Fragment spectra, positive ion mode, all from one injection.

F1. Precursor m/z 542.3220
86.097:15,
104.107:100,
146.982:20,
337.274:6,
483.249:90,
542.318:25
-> C26H50NNaO7P+; most likely C26H50NO7P as [M+Na]+. No structure assigned. RT 7.9 min.
Assigned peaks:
542.318 = C26H50NNaO7P+ precursor
483.249 = C23H41NaO7P+ (loss of C3H9N)
146.982 = C2H5NaO4P+
104.107 = C5H14NO+
86.097 = C5H12N+

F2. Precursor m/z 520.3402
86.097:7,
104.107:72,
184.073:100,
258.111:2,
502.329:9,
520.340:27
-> Level 3: LPC 18:2 | C26H50NO7P | [M+H]+. RT 7.9 min.
Assigned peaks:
520.340 = C26H51NO7P+ precursor
184.073 = C5H15NO4P+
104.107 = C5H14NO+
86.097 = C5H12N+

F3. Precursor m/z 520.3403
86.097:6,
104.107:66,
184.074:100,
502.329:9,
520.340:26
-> LPC 18:2, C26H50NO7P, [M+H]+; lysophosphatidylcholine by its class-specific fragments. RT 7.9 min.
Assigned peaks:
520.340 = C26H51NO7P+ precursor
184.074 = C5H15NO4P+
104.107 = C5H14NO+
86.097 = C5H12N+

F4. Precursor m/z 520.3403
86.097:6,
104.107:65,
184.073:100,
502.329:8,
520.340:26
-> Lipid: LPC 18:2 (C26H50NO7P, [M+H]+). RT 8.0 min.
Assigned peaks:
520.340 = C26H51NO7P+ precursor
184.073 = C5H15NO4P+
104.107 = C5H14NO+
86.097 = C5H12N+

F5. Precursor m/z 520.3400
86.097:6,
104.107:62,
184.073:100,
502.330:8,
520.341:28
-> [M+H]+ of LPC 18:2, C26H50NO7P (rule-based lipid annotation). RT 8.0 min.
Assigned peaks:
520.341 = C26H51NO7P+ precursor
502.330 = C26H49NO6P+ (loss of H2O)
184.073 = C5H15NO4P+
104.107 = C5H14NO+
86.097 = C5H12N+

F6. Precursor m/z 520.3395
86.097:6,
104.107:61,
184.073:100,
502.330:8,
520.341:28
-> Fragments are those of a lysophosphatidylcholine. Mass fits LPC 18:2, C26H50NO7P, as [M+H]+. Double-bond position and branching are not determined. RT 8.0 min.
Assigned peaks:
520.341 = C26H51NO7P+ precursor
502.330 = C26H49NO6P+ (loss of H2O)
184.073 = C5H15NO4P+
104.107 = C5H14NO+
86.097 = C5H12N+

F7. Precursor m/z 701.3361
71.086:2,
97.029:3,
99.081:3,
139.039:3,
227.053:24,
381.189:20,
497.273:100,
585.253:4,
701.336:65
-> C32H54NaO15+; most likely C32H54O15 as [M+Na]+. No structure assigned. Likely class: Saccharolipids. RT 8.0 min.
Possible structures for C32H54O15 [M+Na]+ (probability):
CCC(C)CC(=O)OC1C(CO)OC(OC2(CO)OC(COC(C)=O)C(O)C2O)C(OC(=O)CC(C)CC)C1OC(=O)CC(C)CC, p=0.15
CCCCCC(=O)OC1C(CO)OC(OC2(CO)OC(COC(C)=O)C(O)C2O)C(OC(=O)CCCCC)C1OC(=O)CCCCC (in silico), p=0.04
CCC(C)CC(=O)OC1C(CO)OC(OC2(CO)OC(CO)C(OC(C)=O)C2O)C(OC(=O)CC(C)CC)C1OC(=O)CC(C)CC (in silico), p=0.03
other, p=0.78
Assigned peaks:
701.336 = C32H54NaO15+ precursor
497.273 = C24H42NaO9+
381.189 = C18H30NaO7+
227.053 = C8H12NaO6+

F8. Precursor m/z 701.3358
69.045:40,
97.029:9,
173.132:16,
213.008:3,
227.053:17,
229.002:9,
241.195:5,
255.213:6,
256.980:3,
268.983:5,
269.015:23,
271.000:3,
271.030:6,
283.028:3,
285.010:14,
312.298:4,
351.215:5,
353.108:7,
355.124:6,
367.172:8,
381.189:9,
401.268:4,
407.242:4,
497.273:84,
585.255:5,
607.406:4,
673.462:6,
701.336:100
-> C32H54NaO15+; most likely C32H54O15 as [M+Na]+. No structure assigned. RT 8.1 min.
Possible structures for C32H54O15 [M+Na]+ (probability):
CCC(C)CC(=O)OC1C(CO)OC(OC2(CO)OC(COC(C)=O)C(O)C2O)C(OC(=O)CC(C)CC)C1OC(=O)CC(C)CC, p=0.16
CCCCCC(=O)OC1C(CO)OC(OC2(CO)OC(COC(C)=O)C(O)C2O)C(OC(=O)CCCCC)C1OC(=O)CCCCC (in silico), p=0.08
CC(=O)OCC1OC(CO)(OC2OC(CO)C(OC(=O)CCC(C)C)C(OC(=O)CCC(C)C)C2OC(=O)CCC(C)C)C(O)C1O (in silico), p=0.04
CCCCCC(=O)OC1C(CO)OC(OC2(CO)OC(CO)C(OC(C)=O)C2O)C(OC(=O)CCCCC)C1OC(=O)CCCCC, p=0.04
other, p=0.68
Assigned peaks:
701.336 = C32H54NaO15+ precursor
585.255 = C26H42NaO13+
497.273 = C24H42NaO9+
407.242 = C21H36NaO6+
401.268 = C23H38NaO4+
381.189 = C18H30NaO7+
355.124 = C13H23O11+
353.108 = C13H21O11+
351.215 = C18H32NaO5+
285.010 = C7H9O12+
271.030 = C7H11O11+
269.015 = C7H9O11+
255.213 = C19H27+
227.053 = C8H12NaO6+
173.132 = C13H17+
97.029 = C5H5O2+

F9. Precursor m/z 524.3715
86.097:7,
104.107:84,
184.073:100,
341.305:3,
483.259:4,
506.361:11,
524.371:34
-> Lipid: LPC 18:0 (C26H54NO7P, [M+H]+). RT 8.1 min.
Assigned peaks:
524.371 = C26H55NO7P+ precursor
184.073 = C5H15NO4P+
104.107 = C5H14NO+
86.097 = C5H12N+

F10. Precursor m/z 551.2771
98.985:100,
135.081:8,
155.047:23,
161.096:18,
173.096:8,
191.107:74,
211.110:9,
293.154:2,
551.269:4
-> Composition C29H44O8P+; not identified further. RT 8.1 min.
Assigned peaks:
211.110 = C8H20O4P+
191.107 = C12H15O2+
173.096 = C12H13O+
161.096 = C11H13O+
155.047 = C4H12O4P+
135.081 = C9H11O+
98.985 = H4O4P+

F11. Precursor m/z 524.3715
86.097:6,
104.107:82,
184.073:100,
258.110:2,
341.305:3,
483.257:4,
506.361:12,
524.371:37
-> [M+H]+ of LPC 18:0, C26H54NO7P (rule-based lipid annotation). The spectrum gives chain length, not branching or attachment site. RT 8.1 min.
Assigned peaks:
524.371 = C26H55NO7P+ precursor
184.073 = C5H15NO4P+
104.107 = C5H14NO+
86.097 = C5H12N+

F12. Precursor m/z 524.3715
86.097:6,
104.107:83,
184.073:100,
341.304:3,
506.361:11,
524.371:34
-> LPC 18:0, C26H54NO7P, [M+H]+; lysophosphatidylcholine by its class-specific fragments. RT 8.1 min.
Assigned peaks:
524.371 = C26H55NO7P+ precursor
506.361 = C26H53NO6P+ (loss of H2O)
184.073 = C5H15NO4P+
104.107 = C5H14NO+
86.097 = C5H12N+

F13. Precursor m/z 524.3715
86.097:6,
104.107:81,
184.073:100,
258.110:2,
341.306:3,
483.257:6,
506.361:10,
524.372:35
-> LPC 18:0, C26H54NO7P, [M+H]+; lysophosphatidylcholine by its class-specific fragments. RT 8.2 min.
Assigned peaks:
524.372 = C26H55NO7P+ precursor
506.361 = C26H53NO6P+ (loss of H2O)
184.073 = C5H15NO4P+
104.107 = C5H14NO+
86.097 = C5H12N+

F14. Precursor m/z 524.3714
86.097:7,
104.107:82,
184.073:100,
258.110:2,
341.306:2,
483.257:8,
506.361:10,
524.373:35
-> [M+H]+ of LPC 18:0, C26H54NO7P (rule-based lipid annotation). Branching and the place of the chain on the backbone are not determined. RT 8.2 min.
Assigned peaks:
524.373 = C26H55NO7P+ precursor
506.361 = C26H53NO6P+ (loss of H2O)
184.073 = C5H15NO4P+
104.107 = C5H14NO+
86.097 = C5H12N+

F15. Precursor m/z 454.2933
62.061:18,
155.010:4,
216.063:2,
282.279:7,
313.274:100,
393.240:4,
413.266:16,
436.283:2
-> lysophosphatidylethanolamine; LPE 16:0; C21H44NO7P; [M+H]+. Branching and the place of the chain on the backbone are not determined. RT 8.2 min.
Assigned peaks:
282.279 = C18H36NO+
155.010 = C3H8O5P+
62.061 = C2H8NO+

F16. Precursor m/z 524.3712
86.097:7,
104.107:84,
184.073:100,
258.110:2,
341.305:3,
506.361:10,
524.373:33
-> Lipid: LPC 18:0 (C26H54NO7P, [M+H]+). RT 8.2 min.
Assigned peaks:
524.373 = C26H55NO7P+ precursor
184.073 = C5H15NO4P+
104.107 = C5H14NO+
86.097 = C5H12N+

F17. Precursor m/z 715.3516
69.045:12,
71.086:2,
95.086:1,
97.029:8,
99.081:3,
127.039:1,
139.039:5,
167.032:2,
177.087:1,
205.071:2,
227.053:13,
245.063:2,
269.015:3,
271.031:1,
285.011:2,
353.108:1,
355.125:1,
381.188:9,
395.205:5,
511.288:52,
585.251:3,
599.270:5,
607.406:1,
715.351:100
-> C33H56NaO15+; most likely C33H56O15 as [M+Na]+. No structure assigned. RT 8.2 min.
Assigned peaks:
715.351 = C33H56NaO15+ precursor
599.270 = C27H44NaO13+
511.288 = C25H44NaO9+
395.205 = C19H32NaO7+
269.015 = C7H9O11+
245.063 = C8H14NaO7+
227.053 = C8H12NaO6+
139.039 = C7H7O3+
99.081 = C6H11O+
97.029 = C5H5O2+

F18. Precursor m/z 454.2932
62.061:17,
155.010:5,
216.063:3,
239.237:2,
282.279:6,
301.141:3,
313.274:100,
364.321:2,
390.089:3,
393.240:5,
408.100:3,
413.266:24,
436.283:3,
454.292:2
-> Level 3: LPE 16:0 | C21H44NO7P | [M+H]+. RT 8.2 min.
Assigned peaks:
454.292 = C21H45NO7P+ precursor
282.279 = C18H36NO+
155.010 = C3H8O5P+
62.061 = C2H8NO+

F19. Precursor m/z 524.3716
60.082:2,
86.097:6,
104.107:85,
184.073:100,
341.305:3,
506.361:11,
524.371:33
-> Level 3: LPC 18:0 | C26H54NO7P | [M+H]+. Branching and the place of the chain on the backbone are not determined. RT 8.2 min.
Assigned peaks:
524.371 = C26H55NO7P+ precursor
506.361 = C26H53NO6P+ (loss of H2O)
184.073 = C5H15NO4P+
104.107 = C5H14NO+
86.097 = C5H12N+

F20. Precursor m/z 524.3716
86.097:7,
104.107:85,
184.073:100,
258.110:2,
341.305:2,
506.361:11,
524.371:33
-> lysophosphatidylcholine; LPC 18:0; C26H54NO7P; [M+H]+. Branching and the place of the chain on the backbone are not determined. RT 8.2 min.
Assigned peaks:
524.371 = C26H55NO7P+ precursor
506.361 = C26H53NO6P+ (loss of H2O)
184.073 = C5H15NO4P+
104.107 = C5H14NO+
86.097 = C5H12N+

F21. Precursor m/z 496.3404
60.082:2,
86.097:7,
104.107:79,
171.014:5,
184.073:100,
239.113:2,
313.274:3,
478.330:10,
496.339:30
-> LPC 16:0, C24H50NO7P, [M+H]+; lysophosphatidylcholine by its class-specific fragments. RT 8.3 min.
Assigned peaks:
496.339 = C24H51NO7P+ precursor
478.330 = C24H49NO6P+ (loss of H2O)
184.073 = C5H15NO4P+
104.107 = C5H14NO+
86.097 = C5H12N+

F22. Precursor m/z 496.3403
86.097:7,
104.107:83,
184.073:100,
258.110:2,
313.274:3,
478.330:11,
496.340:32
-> [M+H]+ of LPC 16:0, C24H50NO7P (rule-based lipid annotation). RT 8.3 min.
Assigned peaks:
496.340 = C24H51NO7P+ precursor
478.330 = C24H49NO6P+ (loss of H2O)
184.073 = C5H15NO4P+
104.107 = C5H14NO+
86.097 = C5H12N+

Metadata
Species: Anemone tomentosa
Instrument: Orbitrap Fusion
Material: flower
Setting: botanical garden, adult live plants
Title: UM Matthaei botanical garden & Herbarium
Tags: Plant peptides
